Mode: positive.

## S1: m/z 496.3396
496.3387/488 [C24H51NO7P+ (precursor)] | 185.0765/56 | 184.0731/999 [C5H15NO4P+] | 125.0000/152 [C2H6O4P+] | 104.1072/424 [C5H14NO+] | 86.0969/191 [C5H12N+]
Lipid: LPC 16:0 (C24H50NO7P, [M+H]+). Branching and the place of the chain on the backbone are not determined. RT = 12.6 min

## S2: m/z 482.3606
482.3599/722 [C24H53NO6P+ (precursor)] | 184.0730/439 [C5H15NO4P+] | 166.0625/56 [C5H13NO3P+] | 124.9998/249 [C2H6O4P+] | 104.1071/999 [C5H14NO+] | 86.0968/228 [C5H12N+]
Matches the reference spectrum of LPC O-16:0: C24H52NO6P, ion [M+H]+. Belongs to ether lysophosphatidylcholine. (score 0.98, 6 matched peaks). RT = 12.9 min

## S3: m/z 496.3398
496.3388/741 [C24H51NO7P+ (precursor)] | 185.0762/52 | 184.0730/999 [C5H15NO4P+] | 124.9997/147 [C2H6O4P+] | 104.1071/504 [C5H14NO+] | 86.0968/177 [C5H12N+]
lysophosphatidylcholine; LPC 16:0; C24H50NO7P; [M+H]+. RT = 12.9 min

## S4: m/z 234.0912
234.0911/999 [C16H12NO+ (precursor)] | 217.0876/53 | 206.0961/425 [C15H12N+ (CO lost)] | 204.0811/110 [C15H10N+ (CH2O lost)] | 179.0853/111 [C14H11+ (C2HNO lost)] | 131.0492/49 [C9H7O+ (C7H5N lost)] | 93.0575/61
The ion is C16H12NO+. Estimated probability 0.99. RT = 12.8 min

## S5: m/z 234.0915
234.0912/999 [C16H12NO+ (precursor)] | 206.0960/429 [C15H12N+ (CO lost)] | 204.0810/132 [C15H10N+ (CH2O lost)] | 179.0850/129 [C14H11+ (C2HNO lost)] | 131.0494/54 [C9H7O+ (C7H5N lost)] | 115.0546/64 [C9H7+ (C7H5NO lost)] | 93.0583/69
Ion C16H12NO+, likely [M+H]+ of C16H11NO; structure open. Estimated probability 0.72. RT = 12.5 min

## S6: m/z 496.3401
496.3387/386 [C24H51NO7P+ (precursor)] | 185.0763/55 | 184.0730/999 [C5H15NO4P+] | 124.9998/135 [C2H6O4P+] | 104.1070/359 [C5H14NO+] | 86.0969/173 [C5H12N+]
lysophosphatidylcholine; LPC 16:0; C24H50NO7P; [M+H]+. RT = 12.6 min

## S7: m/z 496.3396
496.3388/433 [C24H51NO7P+ (precursor)] | 185.0763/58 | 184.0730/999 [C5H15NO4P+] | 124.9997/142 [C2H6O4P+] | 104.1071/380 [C5H14NO+] | 86.0967/179 [C5H12N+]
[M+H]+ of LPC 16:0, C24H50NO7P (rule-based lipid annotation). RT = 12.6 min

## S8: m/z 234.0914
234.0910/999 [C16H12NO+ (precursor)] | 206.0963/378 [C15H12N+ (CO lost)] | 204.0809/121 [C15H10N+ (CH2O lost)] | 179.0842/95 [C14H11+ (C2HNO lost)] | 131.0489/49 [C9H7O+ (C7H5N lost)] | 103.0545/81 [C8H7+ (C8H5NO lost)]
Ion C16H12NO+, likely [M+H]+ of C16H11NO; structure open. Estimated probability 0.85. RT = 12.6 min.
Chance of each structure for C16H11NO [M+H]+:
- 5,11-dihydrobenzo[b]carbazol-6-one, O=C1c2ccccc2Cc2c1[nH]c1ccccc21: 24%
- 3-(2-benzofuran-1-yl)-1H-indole, c1ccc2c(-c3c[nH]c4ccccc34)occ2c1: 3%
- none of these: 73%

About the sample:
Organism or sample type: Orbicella faveolata
Acquired on: impact II
Preparation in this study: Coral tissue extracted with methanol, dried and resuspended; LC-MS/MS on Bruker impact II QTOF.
This injection: treatment: amoxicillin; material: coral tissue extract; setting: Sand; health: SCTLD present; time: Summer
Data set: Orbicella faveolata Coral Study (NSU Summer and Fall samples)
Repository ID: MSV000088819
